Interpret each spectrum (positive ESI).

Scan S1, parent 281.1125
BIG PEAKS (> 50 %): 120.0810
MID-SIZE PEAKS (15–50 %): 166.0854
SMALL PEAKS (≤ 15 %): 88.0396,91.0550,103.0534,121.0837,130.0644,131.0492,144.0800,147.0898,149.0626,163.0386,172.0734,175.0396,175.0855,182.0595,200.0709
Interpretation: Level 2: Asp-Phe | C13H16N2O5 | [M+H]+ | NC(CC(=O)O)C(O)=NC(Cc1ccccc1)C(=O)O. Belongs to Organic acids and derivatives / Carboxylic acids and derivatives. Observed at 1.0 min.
Peaks: 200.0709: C12H10NO2+ (CH7NO3 lost); 182.0595: C12H8NO+ (CH9NO4 lost); 175.0855: C10H11N2O+ (C3H6O4 lost); 166.0854: C9H12NO2+ (C4H5NO3 lost); 144.0800: C10H10N+ (C3H7NO5 lost); 131.0492: C9H7O+ (C4H10N2O4 lost); 130.0644: C9H8N+ (C4H9NO5 lost); 120.0810: C8H10N+ phenylalanine immonium; 103.0534: C8H7+ (C5H10N2O5 lost); 91.0550: C7H7+ benzyl/tropylium; 88.0396: C3H6NO2+ (C10H11NO3 lost)

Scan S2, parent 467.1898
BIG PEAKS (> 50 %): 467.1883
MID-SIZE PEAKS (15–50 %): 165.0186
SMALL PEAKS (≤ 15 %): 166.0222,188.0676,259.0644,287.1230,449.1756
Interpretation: C21H32NaO10+; most likely C21H32O10 as [M+Na]+. No structure assigned. Class: Prenol lipids. Another ion of the same compound would help confirm this. Estimated probability 0.91. Observed at 1.8 min.
Peaks: 467.1883: C21H32NaO10+ (precursor); 449.1756: C21H30NaO9+ (H2O lost); 287.1230: C15H20NaO4+ (C6H12O6 lost); 259.0644: C7H15O10+; 165.0186: C8H5O4+

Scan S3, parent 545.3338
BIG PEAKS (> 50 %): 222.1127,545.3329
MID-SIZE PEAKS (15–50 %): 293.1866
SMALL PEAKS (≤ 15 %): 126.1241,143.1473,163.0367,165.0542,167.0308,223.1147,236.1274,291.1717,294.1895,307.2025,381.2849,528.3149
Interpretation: C29H45N4O6+; most likely C29H44N4O6 as [M+H]+. No structure assigned. Class: Phenols. Estimated probability 0.97. Observed at 2.2 min.
Peaks: 545.3329: C29H45N4O6+ (precursor); 381.2849: C20H37N4O3+ (C9H8O3 lost); 307.2025: C17H27N2O3+; 293.1866: C16H25N2O3+; 236.1274: C13H18NO3+; 222.1127: C12H16NO3+; 165.0542: C9H9O3+

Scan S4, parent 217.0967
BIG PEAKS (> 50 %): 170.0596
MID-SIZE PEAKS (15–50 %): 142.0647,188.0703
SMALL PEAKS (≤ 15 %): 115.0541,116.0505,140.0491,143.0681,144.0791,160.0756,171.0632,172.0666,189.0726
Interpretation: C12H13N2O2+; most likely C12H12N2O2 as [M+H]+. No structure assigned. Estimated probability 0.93. Observed at 2.4 min.
Peaks: 188.0703: C11H10NO2+ (CH3N lost); 170.0596: C11H8NO+ (CH5NO lost); 142.0647: C10H8N+ (C2H5NO2 lost); 115.0541: C9H7+ (C3H6N2O2 lost)
Candidates for C12H12N2O2 [M+H]+, with the chance of each: 2,3,4,5-tetrahydro-1H-pyrido[4,3-b]indole-6-carboxylic acid, O=C(O)c1cccc2c3c([nH]c12)CCNC3 (0.10); other (0.90)

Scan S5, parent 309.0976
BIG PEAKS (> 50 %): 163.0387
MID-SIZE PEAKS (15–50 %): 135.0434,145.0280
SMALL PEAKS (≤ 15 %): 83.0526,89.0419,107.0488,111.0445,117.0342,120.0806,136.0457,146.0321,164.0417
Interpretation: The ion is C15H17O7+. Class: Cinnamic acids and derivatives. Estimated probability 1.00. Observed at 2.6 min.
Peaks: 163.0387: C9H7O3+ (C6H10O4 lost); 145.0280: C9H5O2+ (C6H12O5 lost); 135.0434: C8H7O2+ (C7H10O5 lost); 117.0342: C8H5O+ (C7H12O6 lost)

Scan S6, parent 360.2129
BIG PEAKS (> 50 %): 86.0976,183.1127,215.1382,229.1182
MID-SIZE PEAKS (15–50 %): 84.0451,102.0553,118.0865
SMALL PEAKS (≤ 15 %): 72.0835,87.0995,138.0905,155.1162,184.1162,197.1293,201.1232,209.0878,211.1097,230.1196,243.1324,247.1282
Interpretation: C16H30N3O6+; most likely C16H29N3O6 as [M+H]+. No structure assigned. Estimated probability 1.00. Observed at 2.6 min.
Peaks: 247.1282: C10H19N2O5+ (C6H11NO lost); 243.1324: C11H19N2O4+ (C5H11NO2 lost); 229.1182: C10H17N2O4+ (C6H13NO2 lost); 215.1382: C10H19N2O3+ (C6H11NO3 lost); 201.1232: C9H17N2O3+ (C7H13NO3 lost); 183.1127: C9H15N2O2+ (C7H15NO4 lost); 118.0865: C5H12NO2+; 102.0553: C4H8NO2+; 84.0451: C4H6NO+
Candidates for C16H29N3O6 [M+H]+, with the chance of each: Ile-Glu-Val, CCC(C)C(N)C(=O)NC(CCC(=O)O)C(=O)NC(C(=O)O)C(C)C (0.11); Leu-Glu-Val, CC(C)CC(N)C(=O)NC(CCC(=O)O)C(=O)NC(C(=O)O)C(C)C (0.06); other (0.83)

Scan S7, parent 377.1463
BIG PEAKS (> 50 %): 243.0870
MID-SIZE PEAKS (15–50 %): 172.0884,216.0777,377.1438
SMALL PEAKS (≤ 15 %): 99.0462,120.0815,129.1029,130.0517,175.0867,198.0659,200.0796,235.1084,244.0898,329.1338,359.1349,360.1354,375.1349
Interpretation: C17H20N4O6, [M+H]+: Riboflavin or an isomer (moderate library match). c1c(C)c(C)cc2c1nc1c(O)nc(=O)nc-1n2CC(O)C(O)C(O)CO. (Pteridines and derivatives). Observed at 2.8 min.
Peaks: 377.1438: C17H21N4O6+ (precursor); 359.1349: C17H19N4O5+ (H2O lost); 198.0659: C11H8N3O+ (C6H13NO5 lost); 172.0884: C12H12O+•

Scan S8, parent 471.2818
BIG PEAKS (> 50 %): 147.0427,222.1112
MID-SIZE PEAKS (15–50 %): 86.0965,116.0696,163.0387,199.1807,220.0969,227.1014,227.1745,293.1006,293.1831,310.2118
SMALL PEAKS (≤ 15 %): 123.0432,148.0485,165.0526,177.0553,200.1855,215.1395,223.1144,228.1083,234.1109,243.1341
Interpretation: C22H39N4O7+; most likely C22H38N4O7 as [M+H]+. No structure assigned. Estimated probability 0.93. Observed at 2.8 min.
Peaks: 310.2118: C16H28N3O3+ (C6H11NO4 lost); 243.1341: C11H19N2O4+; 228.1083: C7H18NO7+; 227.1745: C12H23N2O2+; 227.1014: C10H15N2O4+; 222.1112: C12H16NO3+; 220.0969: C12H14NO3+; 215.1395: C10H19N2O3+; 199.1807: C11H23N2O+; 177.0553: C10H9O3+; 165.0526: C7H7N3O2+•; 163.0387: C9H7O3+; 123.0432: C7H7O2+; 116.0696: C5H10NO2+; 86.0965: C5H12N+
Candidates for C22H38N4O7 [M+H]+, with the chance of each: CC(C)CC(N)C(=O)NC(CC(C)C)C(=O)NC(CCC(=O)O)C(=O)N1CCCC1C(=O)O (in silico) (0.04); CCC(C)C(NC(=O)C(N)CC(C)C)C(=O)NC(CCC(=O)O)C(=O)N1CCCC1C(=O)O (in silico) (0.04); CCC(C)C(N)C(=O)NC(CC(C)C)C(=O)NC(CCC(=O)O)C(=O)N1CCCC1C(=O)O (in silico) (0.03); other (0.89)

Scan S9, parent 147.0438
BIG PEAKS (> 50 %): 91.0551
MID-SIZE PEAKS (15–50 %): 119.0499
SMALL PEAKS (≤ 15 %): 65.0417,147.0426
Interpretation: The ion is C9H7O2+. Possibly formed in the source. Estimated probability 1.00. Observed at 2.9 min.
Peaks: 147.0426: C9H7O2+ (precursor); 119.0499: C8H7O+ (CO lost); 91.0551: C7H7+ (C2O2 lost)

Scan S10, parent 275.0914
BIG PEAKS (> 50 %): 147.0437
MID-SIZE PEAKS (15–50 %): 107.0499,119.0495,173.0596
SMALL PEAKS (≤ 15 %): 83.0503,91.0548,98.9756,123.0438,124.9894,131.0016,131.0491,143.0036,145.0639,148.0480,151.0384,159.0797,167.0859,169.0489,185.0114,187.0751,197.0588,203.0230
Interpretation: The ion is C15H15O5+. Estimated probability 0.99. Observed at 2.9 min.
Peaks: 197.0588: C13H9O2+ (C2H6O3 lost); 187.0751: C12H11O2+ (C3H4O3 lost); 173.0596: C11H9O2+ (C4H6O3 lost); 169.0489: C8H9O4+ (C7H6O lost); 167.0859: C13H11+ (C2H4O5 lost); 159.0797: C11H11O+ (C4H4O4 lost); 151.0384: C8H7O3+ (C7H8O2 lost); 147.0437: C9H7O2+ (C6H8O3 lost); 145.0639: C10H9O+ (C5H6O4 lost); 131.0491: C9H7O+ (C6H8O4 lost); 123.0438: C7H7O2+ (C8H8O3 lost); 119.0495: C8H7O+ (C7H8O4 lost); 107.0499: C7H7O+ (C8H8O4 lost); 91.0548: C7H7+ (C8H8O5 lost)

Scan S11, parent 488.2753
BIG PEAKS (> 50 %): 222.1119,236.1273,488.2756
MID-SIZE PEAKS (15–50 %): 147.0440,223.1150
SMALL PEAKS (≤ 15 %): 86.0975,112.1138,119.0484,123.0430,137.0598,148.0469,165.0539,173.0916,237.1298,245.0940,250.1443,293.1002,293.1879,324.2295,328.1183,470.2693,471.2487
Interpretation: The ion is C26H38N3O6+. Class: Phenols. Estimated probability 0.96. Observed at 3.0 min.
Peaks: 488.2756: C26H38N3O6+ (precursor); 471.2487: C26H35N2O6+ (NH3 lost); 328.1183: C18H18NO5+ (C8H20N2O lost); 250.1443: C14H20NO3+; 236.1273: C13H18NO3+; 222.1119: C12H16NO3+; 173.0916: C7H13N2O3+; 165.0539: C9H9O3+; 147.0440: C9H7O2+; 137.0598: C8H9O2+; 123.0430: C7H7O2+

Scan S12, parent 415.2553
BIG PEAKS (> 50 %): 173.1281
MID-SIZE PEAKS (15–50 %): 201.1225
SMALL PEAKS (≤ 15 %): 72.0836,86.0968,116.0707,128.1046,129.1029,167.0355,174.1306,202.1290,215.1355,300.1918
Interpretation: C19H35N4O6+; most likely C19H34N4O6 as [M+H]+. No structure assigned. Estimated probability 0.99. Observed at 3.1 min.
Peaks: 201.1225: C9H17N2O3+; 173.1281: C8H17N2O2+; 116.0707: C5H10NO2+; 86.0968: C5H12N+
Candidates for C19H34N4O6 [M+H]+, with the chance of each: CC(C)CC(NC(=O)C(N)CO)C(=O)NC(C(=O)N1CCCC1C(=O)O)C(C)C (in silico) (0.06); CCC(C)C(NC(=O)C(N)CO)C(=O)NC(C(=O)N1CCCC1C(=O)O)C(C)C (in silico) (0.05); other (0.89)

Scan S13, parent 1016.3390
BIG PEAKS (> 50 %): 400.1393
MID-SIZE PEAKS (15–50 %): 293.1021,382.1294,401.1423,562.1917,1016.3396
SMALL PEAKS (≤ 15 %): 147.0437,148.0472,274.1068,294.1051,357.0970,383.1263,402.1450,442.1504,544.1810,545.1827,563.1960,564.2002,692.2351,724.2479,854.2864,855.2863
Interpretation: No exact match. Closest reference: a known compound, COc1cc(-c2[o+]c3cccc(OC4OC(CO)C(O)C(O)C4O)c3cc2OC2OC(COC3OC(C)C(OC(=O)C=Cc4ccc(O)cc4)C(O)C3O)C(O)C(O)C2O)cc(O)c1O ([M]+ 917.2710), shifted by +99.0684 (+C5H9NO). (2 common, 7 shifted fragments) That gives C48H58NO23+. Treat the relationship as a lead only. Observed at 3.1 min.
Peaks: 1016.3396: C48H58NO23+ (precursor); 854.2864: C42H48NO18+ (C6H10O5 lost); 562.1917: C27H32NO12+; 400.1393: C21H22NO7+; 293.1021: C15H17O6+; 147.0437: C9H7O2+

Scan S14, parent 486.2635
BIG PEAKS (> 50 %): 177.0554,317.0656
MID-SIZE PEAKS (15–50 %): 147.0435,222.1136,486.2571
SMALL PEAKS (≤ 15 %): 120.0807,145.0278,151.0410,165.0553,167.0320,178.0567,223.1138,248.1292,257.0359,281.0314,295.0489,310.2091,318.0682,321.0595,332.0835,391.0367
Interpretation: C26H36N3O6+; most likely C26H35N3O6 as [M+H]+. No structure assigned. Estimated probability 0.97. Observed at 3.2 min.
Peaks: 486.2571: C26H36N3O6+ (precursor); 317.0656: C14H11N3O6+•; 248.1292: C14H18NO3+; 222.1136: C12H16NO3+; 177.0554: C10H9O3+; 165.0553: C9H9O3+; 147.0435: C9H7O2+; 145.0278: C9H5O2+; 120.0807: C8H10N+
Candidates for C26H35N3O6 [M+H]+, with the chance of each: COc1cc(C=CC(=O)NCCCCNCCCNC(=O)CCc2ccc(O)c(O)c2)ccc1O (in silico) (0.17); other (0.83)

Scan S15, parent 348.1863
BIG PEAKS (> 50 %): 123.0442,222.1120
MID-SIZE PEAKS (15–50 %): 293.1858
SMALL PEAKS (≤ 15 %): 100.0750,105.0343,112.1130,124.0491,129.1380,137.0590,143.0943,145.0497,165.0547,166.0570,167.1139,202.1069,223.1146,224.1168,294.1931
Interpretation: Unknown. Observed at 3.2 min.

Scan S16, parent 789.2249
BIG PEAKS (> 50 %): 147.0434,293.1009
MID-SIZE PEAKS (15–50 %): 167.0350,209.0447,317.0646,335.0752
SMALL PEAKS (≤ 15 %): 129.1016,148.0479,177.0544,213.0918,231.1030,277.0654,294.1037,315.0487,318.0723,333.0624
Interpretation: The ion is C37H41O19+. Class: Flavonoids. Estimated probability 0.99. Observed at 3.3 min.
Peaks: 335.0752: C16H15O8+; 317.0646: C16H13O7+; 293.1009: C15H17O6+; 213.0918: C14H13O2+; 209.0447: C10H9O5+; 177.0544: C10H9O3+; 147.0434: C9H7O2+

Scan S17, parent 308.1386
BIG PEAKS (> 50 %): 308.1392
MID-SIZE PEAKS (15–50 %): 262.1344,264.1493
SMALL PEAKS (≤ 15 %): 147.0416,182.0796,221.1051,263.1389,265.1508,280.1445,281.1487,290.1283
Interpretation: The ion is C18H18N3O2+. Estimated probability 0.96. Observed at 3.3 min.
Peaks: 308.1392: C18H18N3O2+ (precursor); 290.1283: C18H16N3O+ (H2O lost); 280.1445: C17H18N3O+ (CO lost); 264.1493: C17H18N3+ (CO2 lost); 262.1344: C17H16N3+ (CH2O2 lost)

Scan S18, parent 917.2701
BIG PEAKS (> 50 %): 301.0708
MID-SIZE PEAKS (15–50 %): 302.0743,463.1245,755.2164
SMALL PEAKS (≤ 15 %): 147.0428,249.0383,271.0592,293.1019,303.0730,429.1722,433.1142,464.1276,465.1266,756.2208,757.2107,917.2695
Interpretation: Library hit: COc1cc(-c2[o+]c3cccc(OC4OC(CO)C(O)C(O)C4O)c3cc2OC2OC(COC3OC(C)C(OC(=O)C=Cc4ccc(O)cc4)C(O)C3O)C(O)C(O)C2O)cc(O)c1O; C43H49O22; [M]+. No standard was run, so an isomer is possible. Observed at 3.3 min.
Peaks: 917.2695: C43H49O22+ (precursor); 755.2164: C37H39O17+ (C6H10O5 lost); 463.1245: C22H23O11+; 301.0708: C16H13O6+; 293.1019: C15H17O6+; 271.0592: C15H11O5+; 147.0428: C9H7O2+

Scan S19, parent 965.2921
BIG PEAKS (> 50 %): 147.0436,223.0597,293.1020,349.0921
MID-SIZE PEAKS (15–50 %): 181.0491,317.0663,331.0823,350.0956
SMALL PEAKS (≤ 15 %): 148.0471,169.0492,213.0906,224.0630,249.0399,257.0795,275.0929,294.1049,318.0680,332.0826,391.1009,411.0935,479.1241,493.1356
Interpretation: The ion is C44H53O24+. Estimated probability 0.93. Observed at 3.4 min.
Peaks: 411.0935: C18H19O11+; 349.0921: C17H17O8+; 331.0823: C17H15O7+; 317.0663: C16H13O7+; 293.1020: C15H17O6+; 223.0597: C11H11O5+; 181.0491: C9H9O4+; 147.0436: C9H7O2+

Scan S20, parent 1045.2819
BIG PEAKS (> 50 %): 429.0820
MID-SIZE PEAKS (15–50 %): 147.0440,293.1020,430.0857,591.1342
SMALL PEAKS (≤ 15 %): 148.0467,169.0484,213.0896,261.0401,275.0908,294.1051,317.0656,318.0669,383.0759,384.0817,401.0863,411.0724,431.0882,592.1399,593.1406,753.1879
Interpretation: The ion is C48H53O26+. Class: Flavonoids. Estimated probability 0.99. Observed at 3.5 min.
Peaks: 591.1342: C27H27O15+; 429.0820: C21H17O10+; 383.0759: C20H15O8+; 317.0656: C16H13O7+; 293.1020: C15H17O6+; 147.0440: C9H7O2+

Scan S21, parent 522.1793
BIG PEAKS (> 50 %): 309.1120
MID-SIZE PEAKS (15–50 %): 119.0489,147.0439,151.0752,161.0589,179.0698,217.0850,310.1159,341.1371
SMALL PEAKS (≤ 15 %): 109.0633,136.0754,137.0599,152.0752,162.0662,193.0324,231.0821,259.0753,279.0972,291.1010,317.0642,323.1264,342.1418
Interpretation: No annotation. Observed at 3.5 min.

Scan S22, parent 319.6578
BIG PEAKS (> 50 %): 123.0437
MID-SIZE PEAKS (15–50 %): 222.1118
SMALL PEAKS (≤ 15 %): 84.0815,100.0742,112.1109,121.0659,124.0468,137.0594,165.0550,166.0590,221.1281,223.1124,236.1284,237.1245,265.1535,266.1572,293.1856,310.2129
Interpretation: Unknown. Observed at 3.6 min.

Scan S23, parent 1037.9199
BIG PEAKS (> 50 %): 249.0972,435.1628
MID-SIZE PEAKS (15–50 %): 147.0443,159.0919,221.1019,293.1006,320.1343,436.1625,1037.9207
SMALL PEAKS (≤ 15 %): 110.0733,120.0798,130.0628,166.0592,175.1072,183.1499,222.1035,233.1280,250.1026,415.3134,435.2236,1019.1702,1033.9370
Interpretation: Unknown. Observed at 3.8 min.

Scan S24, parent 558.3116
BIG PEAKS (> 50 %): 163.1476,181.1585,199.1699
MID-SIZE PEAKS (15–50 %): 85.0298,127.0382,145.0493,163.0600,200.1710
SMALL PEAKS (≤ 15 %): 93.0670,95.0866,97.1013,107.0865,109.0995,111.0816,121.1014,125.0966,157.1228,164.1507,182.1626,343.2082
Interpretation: C24H48NO13+; most likely C24H44O13 as [M+NH4]+. No structure assigned. Estimated probability 0.96. Observed at 3.8 min.
Peaks: 199.1699: C12H23O2+; 181.1585: C12H21O+; 163.1476: C12H19+; 163.0600: C6H11O5+; 145.0493: C6H9O4+; 127.0382: C6H7O3+; 125.0966: C8H13O+; 97.1013: C7H13+

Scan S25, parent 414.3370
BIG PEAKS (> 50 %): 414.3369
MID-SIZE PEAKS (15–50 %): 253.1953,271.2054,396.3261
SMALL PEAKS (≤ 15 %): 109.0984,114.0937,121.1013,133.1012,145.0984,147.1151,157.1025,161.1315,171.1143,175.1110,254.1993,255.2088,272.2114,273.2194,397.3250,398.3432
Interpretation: [M+H]+ of C27H43NO2. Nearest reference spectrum Solasodine, CC1CCC2(NC1)OC1CC3C4CC=C5CC(O)CCC5(C)C4CCC3(C)C1C2C; the fit is partial, so an isomer is as likely. Belongs to Lipids and lipid-like molecules > Steroids and steroid derivatives. Observed at 4.0 min.
Peaks: 414.3369: C27H44NO2+ (precursor); 396.3261: C27H42NO+ (H2O lost); 271.2054: C19H27O+ (C8H17NO lost); 253.1953: C19H25+ (C8H19NO2 lost); 175.1110: C12H15O+

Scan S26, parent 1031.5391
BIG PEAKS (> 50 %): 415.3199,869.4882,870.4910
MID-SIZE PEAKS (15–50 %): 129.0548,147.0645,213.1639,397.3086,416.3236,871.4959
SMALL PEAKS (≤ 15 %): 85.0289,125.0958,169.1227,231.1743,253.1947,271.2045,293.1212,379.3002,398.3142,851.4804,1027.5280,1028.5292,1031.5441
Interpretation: The ion is C51H83O21+. Class: Steroids and steroid derivatives. Estimated probability 1.00. Observed at 4.2 min.
Peaks: 1031.5441: C51H83O21+ (precursor); 870.4910: C45H74O16+•; 869.4882: C45H73O16+ (C6H10O5 lost); 415.3199: C27H43O3+; 397.3086: C27H41O2+; 379.3002: C27H39O+; 293.1212: C12H21O8+; 271.2045: C19H27O+; 253.1947: C19H25+; 231.1743: C16H23O+; 213.1639: C16H21+; 169.1227: C10H17O2+; 147.0645: C6H11O4+; 129.0548: C6H9O3+; 125.0958: C8H13O+; 85.0289: C4H5O2+

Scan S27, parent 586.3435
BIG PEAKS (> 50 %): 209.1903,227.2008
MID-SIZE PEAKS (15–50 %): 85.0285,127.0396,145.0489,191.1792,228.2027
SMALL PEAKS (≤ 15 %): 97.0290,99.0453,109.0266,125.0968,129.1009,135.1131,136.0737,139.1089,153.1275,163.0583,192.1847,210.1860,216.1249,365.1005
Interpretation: C26H52NO13+; most likely C26H48O13 as [M+NH4]+. No structure assigned. Estimated probability 0.98. Observed at 4.3 min.
Peaks: 227.2008: C14H27O2+; 210.1860: C13H24NO+; 209.1903: C14H25O+; 191.1792: C14H23+; 153.1275: C10H17O+; 145.0489: C6H9O4+; 127.0396: C6H7O3+; 125.0968: C8H13O+; 97.0290: C5H5O2+; 85.0285: C4H5O2+

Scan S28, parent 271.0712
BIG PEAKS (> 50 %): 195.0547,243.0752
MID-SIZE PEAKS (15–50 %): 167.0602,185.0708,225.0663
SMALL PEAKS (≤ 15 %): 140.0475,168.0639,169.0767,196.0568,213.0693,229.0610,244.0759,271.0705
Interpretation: C14H11N2O4+; most likely C14H10N2O4 as [M+H]+. No structure assigned. Class: Harmala alkaloids. Estimated probability 0.98. Observed at 4.4 min.
Peaks: 271.0705: C14H11N2O4+ (precursor); 243.0752: C13H11N2O3+ (CO lost); 229.0610: C12H9N2O3+ (C2H2O lost); 225.0663: C13H9N2O2+ (CH2O2 lost); 195.0547: C12H7N2O+ (C2H4O3 lost); 185.0708: C11H9N2O+ (C3H2O3 lost); 169.0767: C11H9N2+ (C3H2O4 lost); 167.0602: C11H7N2+ (C3H4O4 lost)
Candidates for C14H10N2O4 [M+H]+, with the chance of each: O=C(O)c1cc2c([nH]c3ccccc32)c(C(=O)CO)n1 (in silico) (0.09); COC(=O)c1cc2c([nH]c3ccccc32)c(C(=O)O)n1 (0.06); 1-methoxycarbonyl-9H-pyrido[3,4-b]indole-3-carboxylic acid, COC(=O)c1nc(C(=O)O)cc2c1[nH]c1ccccc12 (0.03); other (0.82)

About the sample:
Species: Solanum tuberosum
Acquired on: maXis
Study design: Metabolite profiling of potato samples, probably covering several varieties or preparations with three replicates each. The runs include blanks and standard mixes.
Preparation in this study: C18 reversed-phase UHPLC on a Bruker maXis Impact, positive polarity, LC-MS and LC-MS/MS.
Sample: method: C18 RP-UHPLC, positive mode, maXis Impact
Project: Food potato 2018
